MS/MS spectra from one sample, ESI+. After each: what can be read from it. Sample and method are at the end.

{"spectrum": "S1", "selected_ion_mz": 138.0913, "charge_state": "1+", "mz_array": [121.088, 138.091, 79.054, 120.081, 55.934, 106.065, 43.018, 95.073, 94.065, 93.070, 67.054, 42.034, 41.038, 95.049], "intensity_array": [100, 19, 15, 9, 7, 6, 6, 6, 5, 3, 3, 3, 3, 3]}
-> The ion is C8H12NO+. RT 12.2 min. Collision energy 45.
Structure candidates, most likely first: 2,4,6-Trimethylpyridine 1-oxide, Cc1cc(C)[n+]([O-])c(C)c1 as [M+H]+, p=0.17; 1-hydroxy-2,3,6-trimethylpyridin-1-ium, Cc1ccc(C)[n+](O)c1C as [M]+, p=0.06; none of these, p=0.77
Peak assignments: m/z 138.091 C8H12NO+ (precursor); m/z 121.088 C8H11N+•; m/z 120.081 C8H10N+; m/z 106.065 C7H8N+; m/z 94.065 C6H8N+; m/z 79.054 C6H7+; m/z 43.018 C2H3O+

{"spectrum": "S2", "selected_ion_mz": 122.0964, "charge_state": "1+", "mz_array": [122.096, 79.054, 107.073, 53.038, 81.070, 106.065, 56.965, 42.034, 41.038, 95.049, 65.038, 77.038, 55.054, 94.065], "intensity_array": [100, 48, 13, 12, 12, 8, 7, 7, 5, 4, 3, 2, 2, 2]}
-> Ion C8H12N+, likely [M+H]+ of C8H11N; structure open. Likely class: Pyridines and derivatives. RT 12.4 min. Collision energy 45.
Structure candidates for C8H11N [M+H]+, most likely first: 2,4,6-Trimethylpyridine, Cc1cc(C)nc(C)c1, p=0.57; 2,3,6-trimethylpyridine, Cc1ccc(C)c(C)n1, p=0.05; none of these, p=0.38
Peak assignments: m/z 122.096 C8H12N+ (precursor); m/z 107.073 C7H9N+•; m/z 106.065 C7H8N+; m/z 81.070 C6H9+; m/z 79.054 C6H7+; m/z 77.038 C6H5+; m/z 65.038 C5H5+; m/z 53.038 C4H5+; m/z 42.034 C2H4N+; m/z 41.038 C3H5+

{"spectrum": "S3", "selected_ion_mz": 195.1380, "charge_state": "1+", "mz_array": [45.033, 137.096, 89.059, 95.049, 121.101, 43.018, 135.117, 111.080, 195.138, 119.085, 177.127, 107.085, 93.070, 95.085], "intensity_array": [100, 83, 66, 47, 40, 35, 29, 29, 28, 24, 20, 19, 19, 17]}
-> Ion C12H19O2+, likely [M+H]+ of C12H18O2; structure open. RT 12.3 min. Collision energy 20.
Peak assignments: m/z 195.138 C12H19O2+ (precursor); m/z 177.127 C12H17O+; m/z 137.096 C9H13O+; m/z 135.117 C10H15+; m/z 121.101 C9H13+; m/z 119.085 C9H11+; m/z 111.080 C7H11O+; m/z 107.085 C8H11+; m/z 95.085 C7H11+; m/z 95.049 C6H7O+; m/z 93.070 C7H9+; m/z 45.033 C2H5O+; m/z 43.018 C2H3O+

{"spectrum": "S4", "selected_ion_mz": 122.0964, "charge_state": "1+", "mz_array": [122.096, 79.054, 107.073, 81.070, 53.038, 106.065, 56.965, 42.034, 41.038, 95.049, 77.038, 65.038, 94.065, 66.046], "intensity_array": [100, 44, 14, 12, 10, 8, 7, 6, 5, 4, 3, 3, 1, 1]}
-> Ion C8H12N+, likely [M+H]+ of C8H11N; structure open. Likely class: Pyridines and derivatives. RT 12.5 min. Collision energy 45.
Structure candidates for C8H11N [M+H]+, most likely first: 2,4,6-Trimethylpyridine, Cc1cc(C)nc(C)c1, p=0.57; 2,3,6-trimethylpyridine, Cc1ccc(C)c(C)n1, p=0.05; none of these, p=0.38
Peak assignments: m/z 122.096 C8H12N+ (precursor); m/z 107.073 C7H9N+•; m/z 106.065 C7H8N+; m/z 81.070 C6H9+; m/z 79.054 C6H7+; m/z 77.038 C6H5+; m/z 65.038 C5H5+; m/z 53.038 C4H5+; m/z 42.034 C2H4N+; m/z 41.038 C3H5+

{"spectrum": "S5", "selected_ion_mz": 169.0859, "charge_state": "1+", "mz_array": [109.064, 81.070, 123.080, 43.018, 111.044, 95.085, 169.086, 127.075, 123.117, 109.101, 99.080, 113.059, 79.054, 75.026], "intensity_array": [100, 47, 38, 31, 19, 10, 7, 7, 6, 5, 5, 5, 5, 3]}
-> Ion C9H13O3+, likely [M+H]+ of C9H12O3; structure open. RT 12.4 min. Collision energy 20.
Structure candidates for C9H12O3 [M+H]+, most likely first: 3-methyl-2-(3-oxobutyl)-2H-furan-5-one, CC(=O)CCC1OC(=O)C=C1C, p=0.27; 3,5-dimethyl-5-(2-oxopropyl)furan-2-one, CC(=O)CC1(C)C=C(C)C(=O)O1, p=0.14; CC(=O)CCC1=C(C)COC1=O (in silico), p=0.05; none of these, p=0.54
Peak assignments: m/z 169.086 C9H13O3+ (precursor); m/z 127.075 C7H11O2+; m/z 123.080 C8H11O+; m/z 113.059 C6H9O2+; m/z 111.044 C6H7O2+; m/z 109.064 C7H9O+; m/z 99.080 C6H11O+; m/z 95.085 C7H11+; m/z 81.070 C6H9+; m/z 79.054 C6H7+; m/z 43.018 C2H3O+

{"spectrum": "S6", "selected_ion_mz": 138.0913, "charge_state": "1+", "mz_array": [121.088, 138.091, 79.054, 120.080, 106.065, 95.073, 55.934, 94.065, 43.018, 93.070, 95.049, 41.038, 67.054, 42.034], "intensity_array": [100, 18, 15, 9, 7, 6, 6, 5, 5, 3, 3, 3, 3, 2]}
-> The ion is C8H12NO+. RT 12.3 min. Collision energy 45.
Structure candidates, most likely first: 2,4,6-Trimethylpyridine 1-oxide, Cc1cc(C)[n+]([O-])c(C)c1 as [M+H]+, p=0.17; 1-hydroxy-2,3,6-trimethylpyridin-1-ium, Cc1ccc(C)[n+](O)c1C as [M]+, p=0.06; none of these, p=0.77
Peak assignments: m/z 138.091 C8H12NO+ (precursor); m/z 121.088 C8H11N+•; m/z 120.080 C8H10N+; m/z 106.065 C7H8N+; m/z 94.065 C6H8N+; m/z 79.054 C6H7+; m/z 43.018 C2H3O+

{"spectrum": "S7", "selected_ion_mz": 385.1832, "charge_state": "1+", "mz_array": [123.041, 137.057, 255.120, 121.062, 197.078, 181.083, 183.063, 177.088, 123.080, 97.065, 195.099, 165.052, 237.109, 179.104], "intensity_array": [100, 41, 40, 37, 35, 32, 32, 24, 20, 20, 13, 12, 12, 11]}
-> Ion C17H30NaO8+, likely [M+Na]+ of C17H30O8; structure open. Another ion of the same compound would help confirm this. RT 12.5 min. Collision energy 35.
Peak assignments: m/z 255.120 C11H20NaO5+; m/z 237.109 C11H18NaO4+; m/z 197.078 C8H14NaO4+; m/z 195.099 C9H16NaO3+; m/z 183.063 C7H12NaO4+; m/z 181.083 C8H14NaO3+; m/z 179.104 C9H16NaO2+; m/z 177.088 C9H14NaO2+; m/z 165.052 C7H10NaO3+; m/z 137.057 C6H10NaO2+; m/z 123.080 C8H11O+; m/z 123.041 C5H8NaO2+; m/z 121.062 C6H10NaO+; m/z 97.065 C6H9O+

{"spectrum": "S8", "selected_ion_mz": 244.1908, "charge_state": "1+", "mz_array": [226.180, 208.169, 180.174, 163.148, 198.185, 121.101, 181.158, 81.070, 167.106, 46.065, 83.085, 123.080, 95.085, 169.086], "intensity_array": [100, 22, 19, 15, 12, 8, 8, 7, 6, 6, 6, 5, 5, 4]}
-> Ion C13H26NO3+, likely [M+H]+ of C13H25NO3; structure open. Likely class: Fatty Acyls. RT 12.3 min. Collision energy 20.
Structure candidates for C13H25NO3 [M+H]+, most likely first: 13-amino-13-oxotridecanoic acid, NC(=O)CCCCCCCCCCCC(=O)O (in silico), p=0.21; none of these, p=0.79
Peak assignments: m/z 226.180 C13H24NO2+; m/z 208.169 C13H22NO+; m/z 198.185 C12H24NO+; m/z 181.158 C12H21O+; m/z 180.174 C12H22N+; m/z 167.106 C10H15O2+; m/z 163.148 C12H19+; m/z 123.080 C8H11O+; m/z 121.101 C9H13+; m/z 95.085 C7H11+; m/z 83.085 C6H11+; m/z 81.070 C6H9+; m/z 46.065 C2H8N+

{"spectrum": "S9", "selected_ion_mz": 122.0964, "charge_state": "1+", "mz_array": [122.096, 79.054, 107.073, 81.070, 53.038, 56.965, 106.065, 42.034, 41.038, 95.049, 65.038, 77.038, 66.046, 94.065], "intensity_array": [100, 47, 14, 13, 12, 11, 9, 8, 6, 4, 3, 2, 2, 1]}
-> Ion C8H12N+, likely [M+H]+ of C8H11N; structure open. Likely class: Pyridines and derivatives. RT 12.1 min. Collision energy 45.
Structure candidates for C8H11N [M+H]+, most likely first: 2,4,6-Trimethylpyridine, Cc1cc(C)nc(C)c1, p=0.57; 2,3,6-trimethylpyridine, Cc1ccc(C)c(C)n1, p=0.05; none of these, p=0.38
Peak assignments: m/z 122.096 C8H12N+ (precursor); m/z 107.073 C7H9N+•; m/z 106.065 C7H8N+; m/z 81.070 C6H9+; m/z 79.054 C6H7+; m/z 77.038 C6H5+; m/z 65.038 C5H5+; m/z 53.038 C4H5+; m/z 42.034 C2H4N+; m/z 41.038 C3H5+

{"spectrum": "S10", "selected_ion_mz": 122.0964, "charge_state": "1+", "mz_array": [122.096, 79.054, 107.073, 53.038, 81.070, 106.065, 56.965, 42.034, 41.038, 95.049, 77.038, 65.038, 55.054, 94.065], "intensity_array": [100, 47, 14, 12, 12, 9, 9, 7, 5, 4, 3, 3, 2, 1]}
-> Ion C8H12N+, likely [M+H]+ of C8H11N; structure open. Likely class: Pyridines and derivatives. RT 12.4 min. Collision energy 45.
Structure candidates for C8H11N [M+H]+, most likely first: 2,4,6-Trimethylpyridine, Cc1cc(C)nc(C)c1, p=0.57; 2,3,6-trimethylpyridine, Cc1ccc(C)c(C)n1, p=0.05; none of these, p=0.38
Peak assignments: m/z 122.096 C8H12N+ (precursor); m/z 107.073 C7H9N+•; m/z 106.065 C7H8N+; m/z 81.070 C6H9+; m/z 79.054 C6H7+; m/z 77.038 C6H5+; m/z 65.038 C5H5+; m/z 53.038 C4H5+; m/z 42.034 C2H4N+; m/z 41.038 C3H5+

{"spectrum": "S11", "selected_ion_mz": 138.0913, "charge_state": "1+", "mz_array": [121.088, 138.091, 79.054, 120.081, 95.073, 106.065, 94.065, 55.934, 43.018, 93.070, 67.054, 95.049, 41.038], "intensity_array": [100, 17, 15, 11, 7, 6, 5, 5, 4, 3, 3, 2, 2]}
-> The ion is C8H12NO+. RT 12.5 min. Collision energy 45.
Structure candidates, most likely first: 2,4,6-Trimethylpyridine 1-oxide, Cc1cc(C)[n+]([O-])c(C)c1 as [M+H]+, p=0.17; 1-hydroxy-2,3,6-trimethylpyridin-1-ium, Cc1ccc(C)[n+](O)c1C as [M]+, p=0.06; none of these, p=0.77
Peak assignments: m/z 138.091 C8H12NO+ (precursor); m/z 121.088 C8H11N+•; m/z 120.081 C8H10N+; m/z 106.065 C7H8N+; m/z 94.065 C6H8N+; m/z 79.054 C6H7+; m/z 43.018 C2H3O+

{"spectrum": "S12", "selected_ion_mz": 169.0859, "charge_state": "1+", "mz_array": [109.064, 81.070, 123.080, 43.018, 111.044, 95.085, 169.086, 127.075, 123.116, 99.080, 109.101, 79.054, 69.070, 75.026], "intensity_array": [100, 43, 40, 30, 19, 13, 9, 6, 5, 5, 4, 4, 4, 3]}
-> Ion C9H13O3+, likely [M+H]+ of C9H12O3; structure open. RT 12.4 min. Collision energy 20.
Structure candidates for C9H12O3 [M+H]+, most likely first: 3-methyl-2-(3-oxobutyl)-2H-furan-5-one, CC(=O)CCC1OC(=O)C=C1C, p=0.27; 3,5-dimethyl-5-(2-oxopropyl)furan-2-one, CC(=O)CC1(C)C=C(C)C(=O)O1, p=0.14; CC(=O)CCC1=C(C)COC1=O (in silico), p=0.05; none of these, p=0.54
Peak assignments: m/z 169.086 C9H13O3+ (precursor); m/z 127.075 C7H11O2+; m/z 123.080 C8H11O+; m/z 111.044 C6H7O2+; m/z 109.064 C7H9O+; m/z 99.080 C6H11O+; m/z 95.085 C7H11+; m/z 81.070 C6H9+; m/z 79.054 C6H7+; m/z 43.018 C2H3O+

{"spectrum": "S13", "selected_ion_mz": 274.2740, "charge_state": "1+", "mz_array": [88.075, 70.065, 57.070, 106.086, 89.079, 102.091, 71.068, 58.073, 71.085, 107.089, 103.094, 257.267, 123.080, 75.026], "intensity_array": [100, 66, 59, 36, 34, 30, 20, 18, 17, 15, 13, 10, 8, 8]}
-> Level 3: C16H35NO2 | [M+H]+ | Lauryldiethanolamine or isomer | CCCCCCCCCCCCN(CCO)CCO Chain isomers are possible. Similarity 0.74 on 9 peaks. RT 12.3 min. Collision energy 45.
Peak assignments: m/z 106.086 C4H12NO2+; m/z 102.091 C5H12NO+; m/z 88.075 C4H10NO+; m/z 71.085 C5H11+; m/z 70.065 C4H8N+; m/z 57.070 C4H9+

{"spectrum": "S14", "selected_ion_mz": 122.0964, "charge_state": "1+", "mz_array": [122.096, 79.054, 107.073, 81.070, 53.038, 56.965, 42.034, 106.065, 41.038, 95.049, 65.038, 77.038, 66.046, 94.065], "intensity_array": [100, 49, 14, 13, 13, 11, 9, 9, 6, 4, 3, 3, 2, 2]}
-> Ion C8H12N+, likely [M+H]+ of C8H11N; structure open. Likely class: Pyridines and derivatives. RT 12.2 min. Collision energy 45.
Structure candidates for C8H11N [M+H]+, most likely first: 2,4,6-Trimethylpyridine, Cc1cc(C)nc(C)c1, p=0.57; 2,3,6-trimethylpyridine, Cc1ccc(C)c(C)n1, p=0.05; none of these, p=0.38
Peak assignments: m/z 122.096 C8H12N+ (precursor); m/z 107.073 C7H9N+•; m/z 106.065 C7H8N+; m/z 81.070 C6H9+; m/z 79.054 C6H7+; m/z 77.038 C6H5+; m/z 65.038 C5H5+; m/z 53.038 C4H5+; m/z 42.034 C2H4N+; m/z 41.038 C3H5+

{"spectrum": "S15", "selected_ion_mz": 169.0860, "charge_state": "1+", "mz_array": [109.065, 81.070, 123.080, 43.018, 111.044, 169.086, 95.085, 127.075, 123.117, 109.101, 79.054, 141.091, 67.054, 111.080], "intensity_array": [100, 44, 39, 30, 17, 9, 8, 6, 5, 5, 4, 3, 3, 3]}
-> The ion is C9H13O3+. RT 12.2 min. Collision energy 20.
Peak assignments: m/z 169.086 C9H13O3+ (precursor); m/z 127.075 C7H11O2+; m/z 123.080 C8H11O+; m/z 111.044 C6H7O2+; m/z 109.065 C7H9O+; m/z 95.085 C7H11+; m/z 81.070 C6H9+; m/z 79.054 C6H7+; m/z 43.018 C2H3O+

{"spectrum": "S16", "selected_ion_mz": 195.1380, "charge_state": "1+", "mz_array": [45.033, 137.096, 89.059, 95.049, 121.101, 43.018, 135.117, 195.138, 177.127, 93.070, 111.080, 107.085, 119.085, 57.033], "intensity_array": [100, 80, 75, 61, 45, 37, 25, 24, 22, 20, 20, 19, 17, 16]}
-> The ion is C12H19O2+. RT 12.4 min. Collision energy 20.
Peak assignments: m/z 195.138 C12H19O2+ (precursor); m/z 177.127 C12H17O+; m/z 137.096 C9H13O+; m/z 135.117 C10H15+; m/z 121.101 C9H13+; m/z 119.085 C9H11+; m/z 111.080 C7H11O+; m/z 107.085 C8H11+; m/z 95.049 C6H7O+; m/z 93.070 C7H9+; m/z 57.033 C3H5O+; m/z 45.033 C2H5O+; m/z 43.018 C2H3O+

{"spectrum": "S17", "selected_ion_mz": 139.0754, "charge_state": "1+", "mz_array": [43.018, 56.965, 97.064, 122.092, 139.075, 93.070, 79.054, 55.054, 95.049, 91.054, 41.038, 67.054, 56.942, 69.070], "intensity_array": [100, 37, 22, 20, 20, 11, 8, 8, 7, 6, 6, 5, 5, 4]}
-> Ion C8H11O2+, likely [M+H]+ of C8H10O2; structure open. RT 12.4 min. Collision energy 35.
Structure candidates for C8H10O2 [M+H]+, most likely first: 3-Acetyl-2,5-dimethylfuran, CC(=O)c1cc(C)oc1C, p=0.36; 2-Acetyl-3,5-dimethylfuran, CC(=O)c1oc(C)cc1C, p=0.04; 1-(4-methylfuran-2-yl)propan-2-one, CC(=O)Cc1cc(C)co1, p=0.03; none of these, p=0.57
Peak assignments: m/z 139.075 C8H11O2+ (precursor); m/z 97.064 C6H9O+; m/z 95.049 C6H7O+; m/z 93.070 C7H9+; m/z 91.054 C7H7+; m/z 79.054 C6H7+; m/z 69.070 C5H9+; m/z 67.054 C5H7+; m/z 55.054 C4H7+; m/z 43.018 C2H3O+; m/z 41.038 C3H5+

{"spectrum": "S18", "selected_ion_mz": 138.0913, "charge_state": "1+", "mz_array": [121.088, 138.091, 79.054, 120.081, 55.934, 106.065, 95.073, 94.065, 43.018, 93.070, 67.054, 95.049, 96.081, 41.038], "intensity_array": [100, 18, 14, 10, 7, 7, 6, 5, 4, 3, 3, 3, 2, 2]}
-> The ion is C8H12NO+. RT 12.2 min. Collision energy 45.
Structure candidates, most likely first: 2,4,6-Trimethylpyridine 1-oxide, Cc1cc(C)[n+]([O-])c(C)c1 as [M+H]+, p=0.17; 1-hydroxy-2,3,6-trimethylpyridin-1-ium, Cc1ccc(C)[n+](O)c1C as [M]+, p=0.06; none of these, p=0.77
Peak assignments: m/z 138.091 C8H12NO+ (precursor); m/z 121.088 C8H11N+•; m/z 120.081 C8H10N+; m/z 106.065 C7H8N+; m/z 94.065 C6H8N+; m/z 79.054 C6H7+; m/z 43.018 C2H3O+

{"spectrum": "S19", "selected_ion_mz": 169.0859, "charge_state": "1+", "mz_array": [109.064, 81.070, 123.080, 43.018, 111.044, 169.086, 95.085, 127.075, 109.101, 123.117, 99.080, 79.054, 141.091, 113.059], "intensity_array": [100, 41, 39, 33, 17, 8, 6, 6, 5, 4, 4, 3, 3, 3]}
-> Ion C9H13O3+, likely [M+H]+ of C9H12O3; structure open. RT 12.3 min. Collision energy 20.
Structure candidates for C9H12O3 [M+H]+, most likely first: 3-methyl-2-(3-oxobutyl)-2H-furan-5-one, CC(=O)CCC1OC(=O)C=C1C, p=0.27; 3,5-dimethyl-5-(2-oxopropyl)furan-2-one, CC(=O)CC1(C)C=C(C)C(=O)O1, p=0.14; CC(=O)CCC1=C(C)COC1=O (in silico), p=0.05; none of these, p=0.54
Peak assignments: m/z 169.086 C9H13O3+ (precursor); m/z 127.075 C7H11O2+; m/z 123.080 C8H11O+; m/z 111.044 C6H7O2+; m/z 109.064 C7H9O+; m/z 99.080 C6H11O+; m/z 95.085 C7H11+; m/z 81.070 C6H9+; m/z 43.018 C2H3O+

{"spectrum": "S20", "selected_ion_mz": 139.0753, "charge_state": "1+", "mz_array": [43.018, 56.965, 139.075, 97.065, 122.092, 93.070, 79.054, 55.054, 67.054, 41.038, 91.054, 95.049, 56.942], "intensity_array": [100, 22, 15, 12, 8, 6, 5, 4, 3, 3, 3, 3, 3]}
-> Ion C8H11O2+, likely [M+H]+ of C8H10O2; structure open. RT 12.2 min. Collision energy 35.
Structure candidates for C8H10O2 [M+H]+, most likely first: 3-Acetyl-2,5-dimethylfuran, CC(=O)c1cc(C)oc1C, p=0.36; 2-Acetyl-3,5-dimethylfuran, CC(=O)c1oc(C)cc1C, p=0.04; 1-(4-methylfuran-2-yl)propan-2-one, CC(=O)Cc1cc(C)co1, p=0.03; none of these, p=0.57
Peak assignments: m/z 139.075 C8H11O2+ (precursor); m/z 97.065 C6H9O+; m/z 93.070 C7H9+; m/z 79.054 C6H7+; m/z 55.054 C4H7+; m/z 43.018 C2H3O+

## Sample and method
Organism or sample type: Homo sapiens
Acquired on: Thermo Orbitrap Fusion Lumos Tribrid
Method: reversed-phase positive mode
Material: CAR-T cells
Health: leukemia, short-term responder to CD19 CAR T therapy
Treatment: untreated control
Sample metadata: outcome: Short term responders
Data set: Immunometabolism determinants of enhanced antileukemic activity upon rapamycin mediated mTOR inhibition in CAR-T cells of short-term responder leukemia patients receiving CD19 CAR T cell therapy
